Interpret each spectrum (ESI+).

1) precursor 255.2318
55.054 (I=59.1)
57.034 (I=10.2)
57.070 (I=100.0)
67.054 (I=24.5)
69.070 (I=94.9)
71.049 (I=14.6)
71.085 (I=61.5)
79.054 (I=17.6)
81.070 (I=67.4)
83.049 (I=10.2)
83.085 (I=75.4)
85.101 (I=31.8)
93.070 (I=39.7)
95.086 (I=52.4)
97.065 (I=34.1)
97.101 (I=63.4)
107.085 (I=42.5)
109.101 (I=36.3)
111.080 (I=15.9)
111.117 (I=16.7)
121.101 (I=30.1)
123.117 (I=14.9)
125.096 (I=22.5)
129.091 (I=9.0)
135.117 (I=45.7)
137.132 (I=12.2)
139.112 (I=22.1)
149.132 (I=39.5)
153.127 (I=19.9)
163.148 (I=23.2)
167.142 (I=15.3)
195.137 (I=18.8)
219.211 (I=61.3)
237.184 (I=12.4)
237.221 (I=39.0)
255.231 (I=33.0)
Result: The ion is C16H31O2+. Elutes at 2.4 min.

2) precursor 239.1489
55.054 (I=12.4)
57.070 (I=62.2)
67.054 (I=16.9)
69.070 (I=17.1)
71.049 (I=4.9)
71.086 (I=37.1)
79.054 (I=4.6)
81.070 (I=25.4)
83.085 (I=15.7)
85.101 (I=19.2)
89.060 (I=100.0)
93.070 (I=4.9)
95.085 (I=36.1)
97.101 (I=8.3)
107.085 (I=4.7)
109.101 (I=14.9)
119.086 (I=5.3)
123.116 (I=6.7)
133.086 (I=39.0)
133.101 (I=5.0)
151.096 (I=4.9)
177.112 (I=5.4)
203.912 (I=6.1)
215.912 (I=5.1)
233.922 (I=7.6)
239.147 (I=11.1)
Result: The ion is C10H23O6+. Elutes at 2.2 min.
Ranked candidates for C10H22O6 [M+H]+: 0.30 pentaethylene glycol, OCCOCCOCCOCCOCCO; 0.70 not listed

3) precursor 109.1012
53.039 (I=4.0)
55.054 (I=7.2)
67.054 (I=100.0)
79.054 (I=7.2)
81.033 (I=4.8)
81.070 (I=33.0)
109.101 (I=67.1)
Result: The ion is C8H13+. Elutes at 2.2 min.

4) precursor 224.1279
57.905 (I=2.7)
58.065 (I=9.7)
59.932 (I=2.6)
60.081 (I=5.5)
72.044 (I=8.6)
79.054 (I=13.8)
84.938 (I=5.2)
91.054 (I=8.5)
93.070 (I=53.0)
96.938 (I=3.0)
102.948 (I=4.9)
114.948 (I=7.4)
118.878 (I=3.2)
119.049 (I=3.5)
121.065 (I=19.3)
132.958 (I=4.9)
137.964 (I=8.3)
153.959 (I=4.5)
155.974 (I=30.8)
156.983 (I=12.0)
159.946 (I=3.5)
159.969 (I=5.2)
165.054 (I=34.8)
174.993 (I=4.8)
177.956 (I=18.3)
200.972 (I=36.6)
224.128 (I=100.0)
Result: The ion is C12H18NO3+. Elutes at 2.3 min.

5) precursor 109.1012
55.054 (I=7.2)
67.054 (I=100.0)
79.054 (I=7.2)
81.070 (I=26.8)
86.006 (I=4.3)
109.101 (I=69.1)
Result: The ion is C8H13+. Elutes at 2.4 min.

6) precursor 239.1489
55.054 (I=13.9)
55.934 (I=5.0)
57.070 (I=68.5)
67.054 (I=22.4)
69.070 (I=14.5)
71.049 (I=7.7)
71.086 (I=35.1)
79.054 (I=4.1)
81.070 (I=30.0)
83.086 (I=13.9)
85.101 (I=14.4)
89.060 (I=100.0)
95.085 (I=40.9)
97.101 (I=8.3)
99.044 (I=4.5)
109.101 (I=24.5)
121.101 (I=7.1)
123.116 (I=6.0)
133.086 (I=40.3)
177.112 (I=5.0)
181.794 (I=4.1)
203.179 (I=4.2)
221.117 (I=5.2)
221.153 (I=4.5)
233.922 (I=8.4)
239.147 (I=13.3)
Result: The ion is C10H23O6+. Elutes at 2.3 min.
Ranked candidates for C10H22O6 [M+H]+: 0.30 pentaethylene glycol, OCCOCCOCCOCCOCCO; 0.70 not listed

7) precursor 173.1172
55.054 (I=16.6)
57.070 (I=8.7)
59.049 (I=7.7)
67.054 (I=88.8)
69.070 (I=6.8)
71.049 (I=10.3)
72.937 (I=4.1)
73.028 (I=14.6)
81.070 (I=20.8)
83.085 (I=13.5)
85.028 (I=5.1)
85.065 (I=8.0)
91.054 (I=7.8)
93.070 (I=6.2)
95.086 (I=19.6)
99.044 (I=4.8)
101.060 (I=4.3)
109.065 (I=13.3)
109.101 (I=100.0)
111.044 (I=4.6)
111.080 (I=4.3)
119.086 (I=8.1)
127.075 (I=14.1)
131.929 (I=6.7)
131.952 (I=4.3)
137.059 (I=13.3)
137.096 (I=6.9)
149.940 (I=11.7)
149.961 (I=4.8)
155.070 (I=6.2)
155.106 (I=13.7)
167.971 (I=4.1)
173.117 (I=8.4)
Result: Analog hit: FA 9:2 | [M+H]+ | delta +18.0106 | +H2O. 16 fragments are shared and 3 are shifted. That gives C9H17O3+. Treat the relationship as a lead only. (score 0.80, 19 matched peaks). Elutes at 2.2 min.

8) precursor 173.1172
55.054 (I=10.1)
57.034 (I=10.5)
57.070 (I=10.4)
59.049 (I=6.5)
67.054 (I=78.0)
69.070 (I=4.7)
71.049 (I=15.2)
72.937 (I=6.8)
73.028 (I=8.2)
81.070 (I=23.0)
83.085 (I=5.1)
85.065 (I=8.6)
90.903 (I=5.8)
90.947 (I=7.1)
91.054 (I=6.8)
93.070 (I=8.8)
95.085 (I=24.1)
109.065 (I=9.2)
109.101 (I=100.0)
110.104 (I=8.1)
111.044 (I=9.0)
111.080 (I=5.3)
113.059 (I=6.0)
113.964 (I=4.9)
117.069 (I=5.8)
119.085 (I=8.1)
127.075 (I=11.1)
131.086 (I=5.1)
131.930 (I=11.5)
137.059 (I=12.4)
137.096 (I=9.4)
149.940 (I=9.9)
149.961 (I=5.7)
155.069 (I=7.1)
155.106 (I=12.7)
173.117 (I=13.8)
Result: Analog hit: FA 9:2 | [M+H]+ | delta +18.0106 | +H2O. 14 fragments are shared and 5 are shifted. That gives C9H17O3+. The formula is firmer than the structure. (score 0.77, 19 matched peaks). Elutes at 2.3 min.

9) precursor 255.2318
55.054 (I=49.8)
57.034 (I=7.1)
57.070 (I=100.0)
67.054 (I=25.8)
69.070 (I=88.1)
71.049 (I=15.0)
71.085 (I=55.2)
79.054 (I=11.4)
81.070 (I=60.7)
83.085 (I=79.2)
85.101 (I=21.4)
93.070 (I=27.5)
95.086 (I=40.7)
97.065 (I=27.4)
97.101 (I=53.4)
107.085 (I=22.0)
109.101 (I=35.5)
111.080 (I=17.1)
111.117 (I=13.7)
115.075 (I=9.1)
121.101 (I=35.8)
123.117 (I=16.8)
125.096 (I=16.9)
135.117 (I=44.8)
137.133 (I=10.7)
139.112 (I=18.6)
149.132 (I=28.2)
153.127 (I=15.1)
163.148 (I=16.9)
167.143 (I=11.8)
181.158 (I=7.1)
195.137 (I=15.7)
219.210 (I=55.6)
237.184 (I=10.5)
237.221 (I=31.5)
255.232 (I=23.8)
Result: The ion is C16H31O2+. Elutes at 2.3 min.

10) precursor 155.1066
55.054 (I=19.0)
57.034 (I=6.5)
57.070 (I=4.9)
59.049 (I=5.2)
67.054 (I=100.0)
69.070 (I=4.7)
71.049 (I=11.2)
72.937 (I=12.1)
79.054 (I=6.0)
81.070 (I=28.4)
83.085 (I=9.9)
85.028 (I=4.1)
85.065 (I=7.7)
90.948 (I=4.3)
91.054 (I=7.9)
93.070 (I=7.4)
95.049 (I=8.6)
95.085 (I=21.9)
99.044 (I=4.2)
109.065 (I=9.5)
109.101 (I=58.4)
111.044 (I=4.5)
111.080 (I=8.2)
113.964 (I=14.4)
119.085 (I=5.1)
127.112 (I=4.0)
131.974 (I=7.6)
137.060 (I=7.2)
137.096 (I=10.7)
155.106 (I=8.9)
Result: C9H15O2+; most likely C9H14O2 as [M+H]+. No structure assigned. Elutes at 2.3 min.

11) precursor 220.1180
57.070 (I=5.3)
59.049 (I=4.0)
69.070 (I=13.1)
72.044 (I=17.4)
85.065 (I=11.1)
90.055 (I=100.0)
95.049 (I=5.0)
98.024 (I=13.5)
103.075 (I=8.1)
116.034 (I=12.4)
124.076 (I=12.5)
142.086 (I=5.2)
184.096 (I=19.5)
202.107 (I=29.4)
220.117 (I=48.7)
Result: Putatively pantothenic acid (C9H17NO5, [M+H]+): C(CNC(=O)C(O)C(C)(C)CO)C(=O)O. Elutes at 2.4 min.

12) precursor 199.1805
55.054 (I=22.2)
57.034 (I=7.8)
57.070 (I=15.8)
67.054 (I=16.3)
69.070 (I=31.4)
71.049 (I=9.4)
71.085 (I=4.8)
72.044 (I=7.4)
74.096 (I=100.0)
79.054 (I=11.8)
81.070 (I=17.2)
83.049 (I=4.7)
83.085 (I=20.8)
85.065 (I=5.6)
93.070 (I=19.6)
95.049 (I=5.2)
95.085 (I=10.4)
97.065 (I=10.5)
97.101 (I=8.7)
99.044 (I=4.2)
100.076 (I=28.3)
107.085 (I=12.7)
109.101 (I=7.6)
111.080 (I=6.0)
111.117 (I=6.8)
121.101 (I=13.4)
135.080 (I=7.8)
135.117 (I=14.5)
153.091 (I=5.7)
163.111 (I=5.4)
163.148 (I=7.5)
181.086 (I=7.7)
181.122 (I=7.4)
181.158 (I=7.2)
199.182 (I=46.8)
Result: C11H23N2O+; most likely C11H22N2O as [M+H]+. No structure assigned. Likely class: Organic carbonic acids and derivatives. Elutes at 2.3 min.
Ranked candidates for C11H22N2O [M+H]+: 0.32 3-cyclohexyl-1,1-diethylurea, CCN(CC)C(=O)NC1CCCCC1; 0.68 not listed

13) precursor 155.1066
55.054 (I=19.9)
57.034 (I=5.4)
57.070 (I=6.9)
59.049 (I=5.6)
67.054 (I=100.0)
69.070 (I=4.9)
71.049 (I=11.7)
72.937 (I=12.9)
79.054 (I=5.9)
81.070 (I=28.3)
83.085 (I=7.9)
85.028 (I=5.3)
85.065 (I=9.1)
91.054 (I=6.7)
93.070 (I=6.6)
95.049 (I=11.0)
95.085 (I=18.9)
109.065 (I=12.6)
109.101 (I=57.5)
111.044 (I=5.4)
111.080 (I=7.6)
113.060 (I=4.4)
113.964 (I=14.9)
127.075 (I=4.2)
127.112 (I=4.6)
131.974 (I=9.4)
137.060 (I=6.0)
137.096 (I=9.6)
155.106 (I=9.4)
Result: C9H15O2+; most likely C9H14O2 as [M+H]+. No structure assigned. Elutes at 2.4 min.

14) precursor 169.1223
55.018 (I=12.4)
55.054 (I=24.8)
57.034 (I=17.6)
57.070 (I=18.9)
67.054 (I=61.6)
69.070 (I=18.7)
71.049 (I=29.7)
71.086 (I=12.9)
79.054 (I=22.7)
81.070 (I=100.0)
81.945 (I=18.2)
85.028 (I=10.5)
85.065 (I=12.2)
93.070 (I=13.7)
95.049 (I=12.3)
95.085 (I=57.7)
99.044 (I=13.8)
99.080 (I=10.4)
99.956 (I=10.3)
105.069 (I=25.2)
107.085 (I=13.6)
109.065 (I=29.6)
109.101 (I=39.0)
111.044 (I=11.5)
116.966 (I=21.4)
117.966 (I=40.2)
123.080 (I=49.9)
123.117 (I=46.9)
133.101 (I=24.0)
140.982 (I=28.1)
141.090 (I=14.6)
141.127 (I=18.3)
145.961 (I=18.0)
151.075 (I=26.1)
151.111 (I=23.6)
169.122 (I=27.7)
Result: The ion is C10H17O2+. Elutes at 2.3 min.

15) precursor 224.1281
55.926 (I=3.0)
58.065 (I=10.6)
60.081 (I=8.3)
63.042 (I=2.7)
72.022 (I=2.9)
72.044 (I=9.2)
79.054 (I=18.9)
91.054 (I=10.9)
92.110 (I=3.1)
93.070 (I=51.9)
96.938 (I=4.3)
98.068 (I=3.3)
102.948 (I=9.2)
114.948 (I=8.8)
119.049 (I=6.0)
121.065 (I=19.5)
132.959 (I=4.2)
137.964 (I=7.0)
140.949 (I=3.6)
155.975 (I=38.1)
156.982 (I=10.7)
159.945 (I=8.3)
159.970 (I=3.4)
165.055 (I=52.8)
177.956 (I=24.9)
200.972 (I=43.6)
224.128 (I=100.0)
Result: The ion is C12H18NO3+. Elutes at 2.4 min.

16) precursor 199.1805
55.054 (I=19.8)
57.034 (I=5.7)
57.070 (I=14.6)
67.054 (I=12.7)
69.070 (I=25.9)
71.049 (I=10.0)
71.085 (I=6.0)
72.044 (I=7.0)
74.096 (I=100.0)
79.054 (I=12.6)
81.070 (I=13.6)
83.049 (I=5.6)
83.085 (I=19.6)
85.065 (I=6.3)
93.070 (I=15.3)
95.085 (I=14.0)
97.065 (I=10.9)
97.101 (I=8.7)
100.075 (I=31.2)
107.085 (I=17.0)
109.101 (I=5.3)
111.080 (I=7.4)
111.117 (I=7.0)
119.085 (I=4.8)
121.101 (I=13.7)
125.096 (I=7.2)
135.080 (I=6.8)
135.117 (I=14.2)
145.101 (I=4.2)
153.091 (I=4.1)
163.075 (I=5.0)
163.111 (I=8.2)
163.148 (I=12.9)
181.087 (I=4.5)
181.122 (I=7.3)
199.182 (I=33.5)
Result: C11H23N2O+; most likely C11H22N2O as [M+H]+. No structure assigned. Elutes at 2.4 min.
Ranked candidates for C11H22N2O [M+H]+: 0.32 3-cyclohexyl-1,1-diethylurea, CCN(CC)C(=O)NC1CCCCC1; 0.68 not listed

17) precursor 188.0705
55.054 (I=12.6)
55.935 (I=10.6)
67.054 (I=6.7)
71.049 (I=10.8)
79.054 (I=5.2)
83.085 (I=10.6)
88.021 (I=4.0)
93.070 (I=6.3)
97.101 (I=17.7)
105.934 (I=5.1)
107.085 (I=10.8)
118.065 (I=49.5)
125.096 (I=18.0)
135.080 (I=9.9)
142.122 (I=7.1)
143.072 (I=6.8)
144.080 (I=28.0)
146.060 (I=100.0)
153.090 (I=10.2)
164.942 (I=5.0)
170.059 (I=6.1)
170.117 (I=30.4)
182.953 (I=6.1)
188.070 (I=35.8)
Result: The ion is C11H10NO2+. Elutes at 2.3 min.

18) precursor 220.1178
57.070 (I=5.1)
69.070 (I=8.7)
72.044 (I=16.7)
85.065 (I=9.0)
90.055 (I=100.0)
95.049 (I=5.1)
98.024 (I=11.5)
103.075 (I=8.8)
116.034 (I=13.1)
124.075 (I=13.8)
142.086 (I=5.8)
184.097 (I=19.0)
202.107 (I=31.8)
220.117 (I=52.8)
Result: [M+H]+, C9H17NO5, CC(C)(CO)C(O)C(=O)NCCC(=O)O, pantothenic acid [level 2]. Elutes at 2.3 min.

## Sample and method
Organism or sample type: Mus musculus
Mass spectrometer: Q Exactive
Title: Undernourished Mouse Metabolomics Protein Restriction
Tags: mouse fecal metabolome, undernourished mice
